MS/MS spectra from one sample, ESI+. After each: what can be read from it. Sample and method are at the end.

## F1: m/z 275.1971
- 138.0555	100 (C7H8NO2+)
- 173.1289	97 (C8H17N2O2+)
- 275.1970	90 (C13H27N2O4+ precursor)
- 84.0810	40 (C5H10N+)
- 86.0966	33 (C5H12N+)
- 130.0868	28 (C6H12NO2+)
- 126.0554	20 (C6H8NO2+)
- 144.0659	19 (C6H10NO3+)
- 140.0711	18 (C7H10NO2+)
- 201.1240	18 (C9H17N2O3+ loss of C4H10O)
- 168.0659	17
- 257.1864	16 (C13H25N2O3+ loss of H2O)
- 187.1447	15 (C9H19N2O2+ loss of C4H8O2)
- 142.1230	14 (C8H16NO+)
- 124.1125	14 (C8H14N+)
- 186.0767	13
- 205.1552	13 (C9H21N2O3+ loss of C4H6O)
- 60.0449	10 (C2H6NO+)
- 87.0555	9 (C3H7N2O+)
- 112.0759	8 (C6H10NO+)
- 84.0446	7 (C4H6NO+)
- 70.0656	7 (C4H8N+)
- 98.0603	7 (C5H8NO+)
- 158.1179	7 (C8H16NO2+)
- 174.1324	7
- 139.0589	6
- 239.1758	6 (C13H23N2O2+ loss of 2 H2O)
- 96.0446	5 (C5H6NO+)
- 152.0709	5
- 72.0812	5 (C4H10N+)
- 169.1339	5 (C9H17N2O+)
- 144.1023	5 (C7H14NO2+)
- 116.0710	5 (C5H10NO2+)
- 101.0599	4 (C5H9O2+)
- 128.1074	4 (C7H14NO+)
- 129.1026	4 (C6H13N2O+)
What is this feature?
Likely formula C13H26N2O4 ([M+H]+, ion C13H27N2O4+). Confidence 0.93. It comes off at 0.5 min.

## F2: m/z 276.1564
- 118.0866	100 (C5H12NO2+)
- 100.0759	61 (C5H10NO+)
- 86.0966	56 (C5H12N+)
- 231.1133	48
- 132.1024	45 (C6H14NO2+)
- 145.0613	31 (C5H9N2O3+)
- 157.0612	29 (C6H9N2O3+)
- 189.1241	25 (C8H17N2O3+ loss of C3H5NO2)
- 185.1078	23
- 160.0432	21
- 129.1027	17 (C6H13N2O+)
- 60.0449	16 (C2H6NO+)
- 117.0660	15 (C4H9N2O2+)
- 114.0374	15
- 84.0809	14 (C5H10N+)
- 70.0654	13 (C4H8N+)
- 214.0981	13
- 84.0446	12 (C4H6NO+)
- 72.0811	12 (C4H10N+)
- 232.0944	11 (C8H14N3O5+ loss of C3H8)
- 260.1032	10
- 143.1180	10 (C7H15N2O+)
- 114.0552	10 (C5H8NO2+)
- 101.0599	9 (C5H9O2+)
- 186.0225	9
- 146.0601	9 (C9H8NO+)
- 121.0651	8 (C8H9O+)
- 276.1573	7 (C11H22N3O5+ precursor)
- 88.0758	7 (C4H10NO+)
- 231.1336	7 (C10H19N2O4+ loss of CH3NO)
- 136.0761	7 (C8H10NO+)
- 80.0497	6 (C5H6N+)
- 229.9279	6
- 160.0967	6 (C7H14NO3+)
- 130.1059	6
- 111.0554	5 (C5H7N2O+)
Identity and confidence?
Likely formula C11H21N3O5 ([M+H]+, ion C11H22N3O5+). Class: Carboxylic acids and derivatives. Confidence 0.94. It comes off at 0.8 min.
Possible structures for C11H21N3O5 [M+H]+ (probability): Ser-Gly-Ile, CCC(C)C(NC(=O)CNC(=O)C(N)CO)C(=O)O, p=6%; Ser-Gly-Leu, CC(C)CC(NC(=O)CNC(=O)C(N)CO)C(=O)O, p=5%; none of these, p=89%

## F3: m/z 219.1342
- 132.1023	100 (C6H14NO2+ loss of C3H5NO2)
- 60.0449	100 (C2H6NO+)
- 86.0966	93 (C5H12N+)
- 173.1289	91 (C8H17N2O2+ loss of CH2O2)
- 219.1342	20 (C9H19N2O4+ precursor)
- 128.1074	10 (C7H14NO+ loss of C2H5NO3)
- 174.1322	9
- 87.0555	9 (C3H7N2O+)
- 201.1240	9 (C9H17N2O3+ loss of H2O)
- 133.1056	6
- 87.0999	6
- 88.0394	4
- 74.0604	4 (C3H8NO+)
- 105.0661	4 (C3H9N2O2+)
- 111.0443	4
Annotation?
Serylleucine, C9H18N2O4, [M+H]+, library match (level 2). SMILES NC(CO)C(=O)NC(CC(C)C)C(=O)O Alternative with the same formula: Ser-Ile (CCC(C)C(NC(=O)C(N)CO)C(=O)O). It comes off at 0.5 min.

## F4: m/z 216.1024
- 121.0652	100 (C8H9O+ loss of C5H5NO)
- 96.0446	27 (C5H6NO+)
- 216.1024	19 (C13H14NO2+ precursor)
- 198.0768	18
- 70.0655	12 (C4H8N+)
- 72.0812	10
- 122.0684	9
- 198.1131	6
- 170.0816	5
- 93.0701	5 (C7H9+)
- 116.0709	5 (C5H10NO2+)
- 173.0393	4
- 86.0967	4
- 181.0863	4
- 135.0809	3
- 114.0375	3
Best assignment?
Ion formula C13H14NO2+; adduct and structure open. Confidence 1.00. It comes off at 0.9 min.

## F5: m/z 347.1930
- 216.0982	100 (C8H14N3O4+)
- 86.0966	85 (C5H12N+)
- 188.1036	80 (C7H14N3O3+)
- 105.0662	72 (C3H9N2O2+)
- 74.0604	61 (C3H8NO+)
- 143.0820	51 (C6H11N2O2+)
- 171.0767	45 (C7H11N2O3+)
- 60.0449	44 (C2H6NO+)
- 329.1824	40 (C14H25N4O5+ loss of H2O)
- 87.0555	38 (C3H7N2O+)
- 132.1025	33 (C6H14NO2+)
- 72.0812	33 (C4H10N+)
- 283.1293	32 (C13H19N2O5+ loss of CH8N2O)
- 84.0809	32 (C5H10N+)
- 197.1292	30 (C10H17N2O2+)
- 284.1607	30 (C13H22N3O4+ loss of CH5NO2)
- 129.0664	29 (C5H9N2O2+)
- 243.1342	28 (C11H19N2O4+)
- 181.0614	28 (C8H9N2O3+)
- 70.0656	24 (C4H8N+)
- 198.0881	20 (C8H12N3O3+)
- 185.1656	20 (C10H21N2O+)
- 130.0868	19 (C6H12NO2+)
- 84.0447	19 (C4H6NO+)
- 233.1502	18 (C10H21N2O4+)
- 173.1289	18 (C8H17N2O2+)
- 215.1396	17 (C10H19N2O3+)
- 199.0720	16 (C8H11N2O4+)
- 211.1081	15 (C10H15N2O3+)
- 111.0557	13 (C5H7N2O+)
- 58.0657	12 (C3H8N+)
- 88.0396	11 (C3H6NO2+)
- 330.1664	11 (C14H24N3O6+ loss of NH3)
- 217.1022	11
- 56.0501	11 (C3H6N+)
- 284.1330	10
Which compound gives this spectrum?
Likely formula C14H26N4O6 ([M+H]+, ion C14H27N4O6+). Class: Polypeptides. Confidence 0.99. It comes off at 0.8 min.
Possible structures for C14H26N4O6 [M+H]+ (probability): Asn-Thr-Leu, CC(C)CC(NC(=O)C(NC(=O)C(N)CC(N)=O)C(C)O)C(=O)O, p=13%; Asn-Thr-Ile, CCC(C)C(NC(=O)C(NC(=O)C(N)CC(N)=O)C(C)O)C(=O)O, p=6%; none of these, p=81%

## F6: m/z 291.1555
- 84.0810	100 (C5H10N+)
- 130.0867	40 (C6H12NO2+)
- 291.1556	38 (C12H23N2O6+ precursor)
- 86.0966	36 (C5H12N+)
- 173.1289	34 (C8H17N2O2+)
- 72.0812	33 (C4H10N+)
- 160.0971	32 (C7H14NO3+)
- 245.1498	26 (C11H21N2O4+ loss of CH2O2)
- 132.1024	25 (C6H14NO2+)
- 143.1183	22 (C7H15N2O+)
- 159.0280	18
- 70.0655	18 (C4H8N+)
- 129.1027	17 (C6H13N2O+)
- 130.0502	16 (C5H8NO3+)
- 249.1449	16 (C10H21N2O5+ loss of C2H2O)
- 110.0716	15
- 273.1453	15 (C12H21N2O5+ loss of H2O)
- 142.0867	13 (C7H12NO2+)
- 156.0770	13
- 148.0972	13 (C6H14NO3+)
- 116.0709	12 (C5H10NO2+)
- 74.0604	12 (C3H8NO+)
- 84.0446	10 (C4H6NO+)
- 215.1396	10 (C10H19N2O3+ loss of C2H4O3)
- 144.0659	9 (C6H10NO3+)
- 85.0844	9
- 274.1310	8
- 268.8911	8
- 227.1393	8 (C11H19N2O3+ loss of CH2O2 + H2O)
- 174.1323	8
- 118.0866	7 (C5H12NO2+)
- 101.0710	6 (C4H9N2O+)
- 201.1241	6 (C9H17N2O3+ loss of C3H6O3)
- 120.0811	6 (C8H10N+)
- 275.1391	6
- 137.0603	6 (C8H9O2+)
Annotation?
Likely formula C12H22N2O6 ([M+H]+, ion C12H23N2O6+). Confidence 0.73. It comes off at 0.4 min.

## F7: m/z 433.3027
- 72.0812	100 (C4H10N+)
- 217.1551	53 (C10H21N2O3+)
- 86.0966	19 (C5H12N+)
- 110.0716	12 (C5H8N3+)
- 84.0810	11 (C5H10N+)
- 269.1132	9
- 129.1026	8 (C6H13N2O+)
- 70.0656	8 (C4H8N+)
- 102.0552	8 (C4H8NO2+)
- 118.0867	7 (C5H12NO2+)
- 120.0811	7 (C8H10N+)
- 116.0710	6 (C5H10NO2+)
- 218.1589	6
- 171.1498	6 (C9H19N2O+)
- 73.0846	5
- 211.1087	5 (C10H15N2O3+)
- 130.0866	5 (C6H12NO2+)
- 84.0446	5 (C4H6NO+)
- 166.0863	4
- 187.0719	3
- 55.0548	3
- 223.1558	3
- 74.0604	3
- 169.0976	3
- 128.0707	3
What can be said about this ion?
Ion formula C20H41N4O6+; adduct and structure open. Confidence 0.99. It comes off at 0.5 min.

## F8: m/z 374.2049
- 86.0966	100 (C5H12N+)
- 132.0771	60 (C4H10N3O2+)
- 84.0810	43 (C5H10N+)
- 87.0555	40 (C3H7N2O+)
- 243.1092	38 (C9H15N4O4+)
- 84.0446	36 (C4H6NO+)
- 226.0823	34 (C9H12N3O4+)
- 70.0655	32 (C4H8N+)
- 72.0811	24 (C4H10N+)
- 209.0564	21
- 115.0508	20 (C4H7N2O2+)
- 129.1028	19 (C6H13N2O+)
- 200.1404	17 (C9H18N3O2+)
- 294.1460	17 (C14H20N3O4+ loss of CH8N2O2)
- 340.1518	15
- 116.0712	15 (C5H10NO2+)
- 147.0770	14 (C5H11N2O3+)
- 132.1026	14 (C6H14NO2+)
- 98.0240	14 (C4H4NO2+)
- 297.1085	13
- 315.1476	13
- 128.0711	12 (C6H10NO2+)
- 242.1501	11 (C11H20N3O3+)
- 215.1398	11 (C10H19N2O3+)
- 130.0868	11 (C6H12NO2+)
- 201.1243	10 (C9H17N2O3+)
- 330.1707	10
- 293.1617	10 (C14H21N4O3+ loss of CH7NO3)
- 91.8884	10
- 181.0616	9 (C8H9N2O3+)
- 169.0612	9 (C7H9N2O3+)
- 199.1815	9 (C11H23N2O+)
- 85.0650	9 (C5H9O+)
- 110.0717	8 (C5H8N3+)
- 88.0396	8 (C3H6NO2+)
- 101.0713	8 (C4H9N2O+)
Annotation?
Likely formula C15H27N5O6 ([M+H]+, ion C15H28N5O6+). Class: Polypeptides. Confidence 0.97. It comes off at 0.7 min.
Possible structures for C15H27N5O6 [M+H]+ (probability): Asn-Gln-Ile, CCC(C)C(NC(=O)C(CCC(N)=O)NC(=O)C(N)CC(N)=O)C(=O)O, p=9%; Asn-Gln-Leu, CC(C)CC(NC(=O)C(CCC(N)=O)NC(=O)C(N)CC(N)=O)C(=O)O, p=7%; none of these, p=84%

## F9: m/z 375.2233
- 84.0810	100 (C5H10N+)
- 129.1026	75 (C6H13N2O+)
- 86.0966	45 (C5H12N+)
- 130.0867	39 (C6H12NO2+)
- 147.1133	39 (C6H15N2O2+)
- 201.1241	39 (C9H17N2O3+)
- 375.2249	35 (C16H31N4O6+ precursor)
- 132.1024	26 (C6H14NO2+)
- 260.1972	22 (C12H26N3O3+)
- 72.0812	18 (C4H10N+)
- 148.0610	8 (C5H10NO4+)
- 101.1075	8 (C5H13N2+)
- 116.0709	8 (C5H10NO2+)
- 183.1136	7 (C9H15N2O2+)
- 84.0446	7 (C4H6NO+)
- 70.0655	7 (C4H8N+)
- 130.1058	6
- 229.1186	6 (C10H17N2O4+)
- 133.0613	6 (C4H9N2O3+)
- 85.0843	6
- 182.0817	6 (C9H12NO3+)
- 118.0865	5 (C5H12NO2+)
- 102.0552	5 (C4H8NO2+)
- 209.0928	5
- 262.1403	5 (C10H20N3O5+)
- 189.1242	5 (C8H17N2O3+)
- 130.0502	5 (C5H8NO3+)
- 226.1188	5 (C10H16N3O3+)
- 173.1288	4 (C8H17N2O2+)
- 136.0765	4 (C8H10NO+)
- 242.1864	4
- 148.1163	4
- 202.1275	4
- 165.0549	4
- 244.1295	4
- 227.1028	4
Best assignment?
Likely formula C16H30N4O6 ([M+H]+, ion C16H31N4O6+). Class: Polypeptides. Confidence 0.89. It comes off at 0.4 min.
Possible structures for C16H30N4O6 [M+H]+ (probability): aspartylleucyllysine, CC(C)CC(NC(=O)C(N)CC(=O)O)C(=O)NC(CCCCN)C(=O)O, p=27%; aspartylisoleucyllysine, CCC(C)C(NC(=O)C(N)CC(=O)O)C(=O)NC(CCCCN)C(=O)O, p=6%; leucylaspartyllysine, CC(C)CC(N)C(=O)NC(CC(=O)O)C(=O)NC(CCCCN)C(=O)O, p=4%; none of these, p=63%

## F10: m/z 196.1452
- 95.0606	100 (C5H7N2+)
- 196.1452	59 (C10H18N3O+ precursor)
- 112.0872	57 (C5H10N3+ loss of C5H8O)
- 136.0762	33 (C8H10NO+ loss of C2H8N2)
- 178.1344	17 (C10H16N3+ loss of H2O)
- 97.0763	14 (C5H9N2+ loss of C5H9NO)
- 137.0602	9
- 96.0639	7
- 179.0710	6
- 172.9527	5
- 152.0709	5
- 119.0494	5
- 178.0864	5
- 101.0600	5
- 85.0649	4 (C5H9O+)
- 55.0548	4 (C4H7+)
- 57.0704	4
- 179.1377	4
- 154.9420	4
- 84.0446	3
- 113.0904	3
- 150.0918	3
- 96.0444	3
Which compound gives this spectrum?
Likely formula C10H17N3O ([M+H]+, ion C10H18N3O+). Class: Fatty Acyls. Confidence 0.98. It comes off at 0.7 min.

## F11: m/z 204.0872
- 60.0449	100 (C2H6NO+)
- 186.0766	85 (C8H12NO4+ loss of H2O)
- 118.0865	72 (C5H12NO2+ loss of C3H2O3)
- 159.1130	66
- 72.0811	52 (C4H10N+)
- 84.0446	33 (C4H6NO+)
- 130.0503	30 (C5H8NO3+ loss of C3H6O2)
- 142.0502	27 (C6H8NO3+ loss of C2H6O2)
- 114.0552	22 (C5H8NO2+ loss of C3H6O3)
- 70.0655	14 (C4H8N+)
- 140.0710	13 (C7H10NO2+ loss of CH2O2 + H2O)
- 86.0966	12 (C5H12N+)
- 204.0872	10 (C8H14NO5+ precursor)
- 187.1082	9
- 187.0800	9
- 114.0916	8 (C6H12NO+ loss of C2H2O4)
- 87.0554	7
- 138.0554	7 (C7H8NO2+ loss of CH6O3)
- 158.0814	7 (C7H12NO3+ loss of CH2O2)
- 74.0604	7 (C3H8NO+)
- 84.0810	6 (C5H10N+)
- 168.0658	6 (C8H10NO3+ loss of 2 H2O)
- 112.0759	6 (C6H10NO+ loss of C2H4O4)
- 158.1178	6
- 112.0871	4
- 130.0867	4 (C6H12NO2+ loss of C2H2O3)
- 140.1075	4
- 144.0659	4
- 128.0709	3
- 98.0602	3
- 126.0554	3
- 104.0708	3
Which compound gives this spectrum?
Ion formula C8H14NO5+; adduct and structure open. Confidence 1.00. It comes off at 0.4 min.

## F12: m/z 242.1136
- 242.1137	100 (C10H16N3O4+ precursor)
- 210.0879	90 (C9H12N3O3+ loss of CH4O)
- 86.0966	35 (C5H12N+)
- 83.0606	35 (C4H7N2+)
- 164.0822	32 (C8H10N3O+ loss of C2H6O3)
- 197.1292	29
- 214.1191	23 (C9H16N3O3+ loss of CO)
- 84.0446	20 (C4H6NO+)
- 127.0506	18 (C5H7N2O2+)
- 196.1452	15
- 132.1024	14 (C6H14NO2+)
- 129.0663	13 (C5H9N2O2+)
- 211.0914	11
- 74.0607	11 (C3H8NO+)
- 121.0652	10 (C8H9O+)
- 70.0659	10 (C4H8N+)
- 196.1089	8 (C9H14N3O2+ loss of CH2O2)
- 84.0810	5 (C5H10N+)
- 141.0663	5 (C6H9N2O2+)
- 225.1235	4
- 129.1026	4 (C6H13N2O+)
- 117.0549	4 (C5H9O3+)
- 187.1445	4
- 86.0603	3
- 99.0443	3
- 95.0606	3
- 215.1227	3
What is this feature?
Best ion formula, uncertain: C10H16N3O4+. Confidence 0.70. It comes off at 0.6 min.
Possible structures for C10H15N3O4 [M+H]+ (probability): COCCC(=O)NC(Cc1cnc[nH]1)C(=O)O, p=49%; none of these, p=51%

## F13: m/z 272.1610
- 116.0709	100 (C5H10NO2+)
- 129.1026	41 (C6H13N2O+)
- 171.0767	28
- 70.0655	17 (C4H8N+)
- 153.0662	16
- 72.0812	15 (C4H10N+)
- 84.0810	10 (C5H10N+)
- 227.1027	9 (C10H15N2O4+ loss of C2H7N)
- 157.0974	7
- 86.0966	6 (C5H12N+)
- 117.0743	6
- 128.1073	4
What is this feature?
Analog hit: Valylproline | CC(C)C(N)C(=O)N1CCCC1C(=O)O | [M+H]+ | delta +57.0215 | +C2H3NO. Ion C12H22N3O4+, neutral C12H21N3O4. The scaffold is a hypothesis. It comes off at 0.7 min.

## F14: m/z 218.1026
- 130.0504	100 (C5H8NO3+ loss of C4H8O2)
- 148.0609	56 (C5H10NO4+ loss of C4H6O)
- 84.0447	34 (C4H6NO+)
- 102.0552	24 (C4H8NO2+)
- 189.0699	11
- 114.0376	11
- 71.0496	10 (C4H7O+)
- 60.0450	9 (C2H6NO+)
- 132.1024	9 (C6H14NO2+ loss of C3H2O3)
- 127.0393	9 (C6H7O3+ loss of C3H9NO2)
- 172.1336	8
- 86.0967	6 (C5H12N+)
- 72.0813	6 (C4H10N+)
- 156.0899	5
- 173.1290	5
- 131.0539	5
- 190.0737	4
- 149.0644	4
- 172.9526	4
- 90.0551	3
- 155.0819	3
- 174.1030	3
- 172.0972	3
What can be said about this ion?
Likely formula C9H15NO5 ([M+H]+, ion C9H16NO5+). Confidence 0.94. It comes off at 0.8 min.
Possible structures for C9H15NO5 [M+H]+ (probability): 2-(butanoylamino)pentanedioic acid, CCCC(=O)NC(CCC(=O)O)C(=O)O, p=42%; none of these, p=58%

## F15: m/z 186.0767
- 140.0711	100 (C7H10NO2+ loss of CH2O2)
- 112.0760	23 (C6H10NO+ loss of C2H2O3)
- 170.0815	18
- 84.0446	13 (C4H6NO+)
- 186.0766	12 (C8H12NO4+ precursor)
- 141.0744	9
- 128.0710	8 (C6H10NO2+ loss of C2H2O2)
- 142.1231	6
- 142.0867	5 (C7H12NO2+ loss of CO2)
- 86.0966	5 (C5H12N+ loss of C3O4)
- 116.0709	4 (C5H10NO2+ loss of C3H2O2)
- 167.0535	4
- 124.0761	3
What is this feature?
Ion formula C8H12NO4+; adduct and structure open. Confidence 1.00. It comes off at 0.4 min.

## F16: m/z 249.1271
- 104.0531	100 (C4H10NS+ from *C(N)CCSC)
- 56.0501	38 (C3H6N+)
- 249.1249	13 (C10H21N2O3S+ precursor)
- 201.1241	11 (C9H17N2O3+ loss of CH4S)
- 61.0112	8 (C2H5S+)
- 72.0811	8 (C4H10N+ valine immonium)
- 105.0565	6
- 74.0604	5 (C3H8NO+)
- 118.0865	4 (C5H12NO2+ from *NC(C(=O)O)C(C)C)
- 111.0556	4
- 203.1218	4 (C9H19N2OS+ loss of CH2O2)
- 106.0489	4
- 107.0494	4
- 158.1001	3 (C8H16NS+ loss of C2H5NO3)
Identity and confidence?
Neutral formula C10H20N2O3S ([M+H]+); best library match met-val, SMILES C(=O)(NC(C(=O)O)C(C)C)C(N)CCSC. Belongs to Carboxylic acids and derivatives. It comes off at 0.7 min.

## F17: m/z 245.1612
- 245.1612	100 (C10H21N4O3+ precursor)
- 70.0656	32 (C4H8N+)
- 158.0927	29 (C6H12N3O2+ loss of C4H9NO)
- 175.1194	24 (C6H15N4O2+ loss of C4H6O)
- 186.1131	23 (C9H16NO3+ loss of CH5N3)
- 228.1345	21 (C10H18N3O3+ loss of NH3)
- 86.0966	18
- 72.0812	18 (C4H10N+)
- 116.0709	17 (C5H10NO2+)
- 183.1134	16
- 115.0869	15 (C5H11N2O+)
- 84.0810	11
- 185.1291	10 (C9H17N2O2+ loss of CH4N2O)
- 118.0866	9
- 84.0446	8
- 229.1188	7
- 112.0873	7 (C5H10N3+)
- 146.1180	7
- 113.0713	6 (C5H9N2O+)
- 100.0759	6
- 158.0821	6
- 154.0866	6
- 130.0868	5
- 60.0562	5
- 114.1029	5 (C5H12N3+)
- 200.1288	5
- 142.1230	4 (C8H16NO+)
- 130.0979	4 (C5H12N3O+)
- 200.0926	4
- 129.1026	4
- 71.0495	4 (C4H7O+)
- 175.1448	3
- 187.1166	3
- 102.0552	3
- 132.0661	3
- 114.0918	3
Identity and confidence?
Tentative: C4:0 N-Acyl Arginine (C10H20N4O3, [M+H]+), CCCC(=O)NC(CCCN=C(N)N)C(=O)O, or a close isomer. It comes off at 0.4 min.

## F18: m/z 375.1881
- 86.0966	100 (C5H12N+)
- 132.1023	67 (C6H14NO2+)
- 102.0551	62 (C4H8NO2+)
- 216.0982	53 (C8H14N3O4+)
- 181.0612	46 (C8H9N2O3+)
- 244.0932	42 (C9H14N3O5+)
- 226.0827	35 (C9H12N3O4+)
- 84.0446	33 (C4H6NO+)
- 87.0555	30 (C3H7N2O+)
- 199.0721	28 (C8H11N2O4+)
- 243.1345	21 (C11H19N2O4+)
- 227.0669	17 (C9H11N2O5+)
- 185.0565	16 (C7H9N2O4+)
- 84.0811	13 (C5H10N+)
- 375.1879	12 (C15H27N4O7+ precursor)
- 157.0609	12 (C6H9N2O3+)
- 217.0825	12 (C8H13N2O5+)
- 201.1239	11 (C9H17N2O3+)
- 197.1293	11 (C10H17N2O2+)
- 245.0771	11 (C9H13N2O6+)
- 72.0811	11 (C4H10N+)
- 88.0395	10 (C3H6NO2+)
- 116.0709	10 (C5H10NO2+)
- 187.1446	9 (C9H19N2O2+)
- 247.1291	9 (C10H19N2O5+)
- 341.1348	9
- 70.0655	9 (C4H8N+)
- 277.1188	8 (C14H17N2O4+ loss of CH10N2O3)
- 171.0766	8 (C7H11N2O3+)
- 294.1451	8 (C14H20N3O4+ loss of CH7NO3)
- 169.0609	7 (C7H9N2O3+)
- 98.0238	7 (C4H4NO2+)
- 198.0883	7 (C8H12N3O3+)
- 70.0292	6 (C3H4NO+)
- 129.0661	6 (C5H9N2O2+)
- 281.1133	6 (C13H17N2O5+ loss of C2H10N2O2)
What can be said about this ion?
Likely formula C15H26N4O7 ([M+H]+, ion C15H27N4O7+). Confidence 1.00. It comes off at 1.0 min.
Possible structures for C15H26N4O7 [M+H]+ (probability): Asn-Glu-Ile, CCC(C)C(NC(=O)C(CCC(=O)O)NC(=O)C(N)CC(N)=O)C(=O)O, p=9%; Asn-Glu-Leu, CC(C)CC(NC(=O)C(CCC(=O)O)NC(=O)C(N)CC(N)=O)C(=O)O, p=6%; none of these, p=85%

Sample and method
Source: Homo sapiens
Instrument: Q Exactive
Preparation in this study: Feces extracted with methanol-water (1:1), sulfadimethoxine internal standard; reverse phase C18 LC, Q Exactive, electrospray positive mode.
Material form: aqueous
Extract: methanol-water (1:1)
Method: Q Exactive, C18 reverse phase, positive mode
Treatment: omnivore diet
Material: feces
Project: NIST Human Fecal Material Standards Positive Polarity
